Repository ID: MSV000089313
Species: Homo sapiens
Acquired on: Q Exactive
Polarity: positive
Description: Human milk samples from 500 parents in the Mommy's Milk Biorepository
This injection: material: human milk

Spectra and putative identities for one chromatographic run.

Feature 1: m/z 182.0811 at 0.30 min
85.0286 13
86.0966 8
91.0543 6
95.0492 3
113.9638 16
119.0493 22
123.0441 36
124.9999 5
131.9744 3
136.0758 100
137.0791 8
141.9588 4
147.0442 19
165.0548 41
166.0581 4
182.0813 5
Level 3: C9H11NO3 | [M+H]+ | Tyrosine or isomer | c1cc(O)ccc1CC(N)C(=O)O

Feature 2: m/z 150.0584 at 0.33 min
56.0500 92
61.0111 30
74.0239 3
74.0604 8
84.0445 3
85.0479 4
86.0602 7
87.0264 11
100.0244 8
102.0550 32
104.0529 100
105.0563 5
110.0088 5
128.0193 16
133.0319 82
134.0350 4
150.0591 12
[M+H]+ of Methionine (C5H11NO2S); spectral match. CSCCC(N)C(=O)O

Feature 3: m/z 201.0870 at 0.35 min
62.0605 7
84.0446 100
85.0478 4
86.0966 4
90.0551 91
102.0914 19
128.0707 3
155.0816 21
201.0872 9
Fragments: 155.0816 C7H11N2O2+, 102.0914 C5H12NO+, 90.0551 C3H8NO2+, 84.0446 C4H6NO+, 62.0605 C2H8NO+. Ion formula C8H13N2O4+; adduct and structure open. Estimated probability 1.00.

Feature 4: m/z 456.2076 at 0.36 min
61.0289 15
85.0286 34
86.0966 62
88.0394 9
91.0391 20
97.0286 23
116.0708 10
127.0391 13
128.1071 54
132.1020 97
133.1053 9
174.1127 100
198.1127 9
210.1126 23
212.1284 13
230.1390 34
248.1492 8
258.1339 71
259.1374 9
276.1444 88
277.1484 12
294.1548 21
Ion formula C18H34NO12+; adduct and structure open. Estimated probability 1.00.

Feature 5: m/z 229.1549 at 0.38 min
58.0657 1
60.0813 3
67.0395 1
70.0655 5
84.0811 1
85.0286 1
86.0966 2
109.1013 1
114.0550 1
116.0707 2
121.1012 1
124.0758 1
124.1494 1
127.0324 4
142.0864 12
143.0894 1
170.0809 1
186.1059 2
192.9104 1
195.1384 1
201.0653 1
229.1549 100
Ion formula C11H21N2O3+; adduct and structure open. Estimated probability 1.00.
Chance of each structure for C11H20N2O3 [M]+: 27% Tmap, CC(C(=O)N1CCCC1C(=O)[O-])[N+](C)(C)C | 73% not listed

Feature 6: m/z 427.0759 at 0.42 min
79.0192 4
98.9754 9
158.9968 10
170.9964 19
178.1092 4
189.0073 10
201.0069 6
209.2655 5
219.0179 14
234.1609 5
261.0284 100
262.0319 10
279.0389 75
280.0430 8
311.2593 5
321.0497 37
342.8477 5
Unknown.

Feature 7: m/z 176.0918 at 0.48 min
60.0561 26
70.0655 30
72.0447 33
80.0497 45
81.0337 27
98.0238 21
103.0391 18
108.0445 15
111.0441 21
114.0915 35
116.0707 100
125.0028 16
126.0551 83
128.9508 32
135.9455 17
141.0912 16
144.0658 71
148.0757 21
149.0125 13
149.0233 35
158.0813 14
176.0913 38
Fragments: 144.0658 C6H10NO3+, 126.0551 C6H8NO2+, 116.0707 C5H10NO2+, 114.0915 C6H12NO+, 80.0497 C5H6N+, 72.0447 C3H6NO+. C7H14NO4+; most likely C7H13NO4 as [M+H]+. No structure assigned. Estimated probability 0.79.
Chance of each structure for C7H13NO4 [M+H]+: 19% 3-methoxy-2-oxa-6-azabicyclo[3.2.1]octane-4,8-diol, COC1OC2CNC(C2O)C1O | 8% COC(=O)C1CC(N)C(O)C1O | 4% 2-[(2S,4S,5S)-5-amino-4-hydroxyoxan-2-yl]acetic acid, NC1COC(CC(=O)O)CC1O | 69% not listed

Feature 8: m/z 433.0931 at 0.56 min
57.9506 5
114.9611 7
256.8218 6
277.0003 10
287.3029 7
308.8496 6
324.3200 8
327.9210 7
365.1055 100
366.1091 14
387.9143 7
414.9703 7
No annotation.
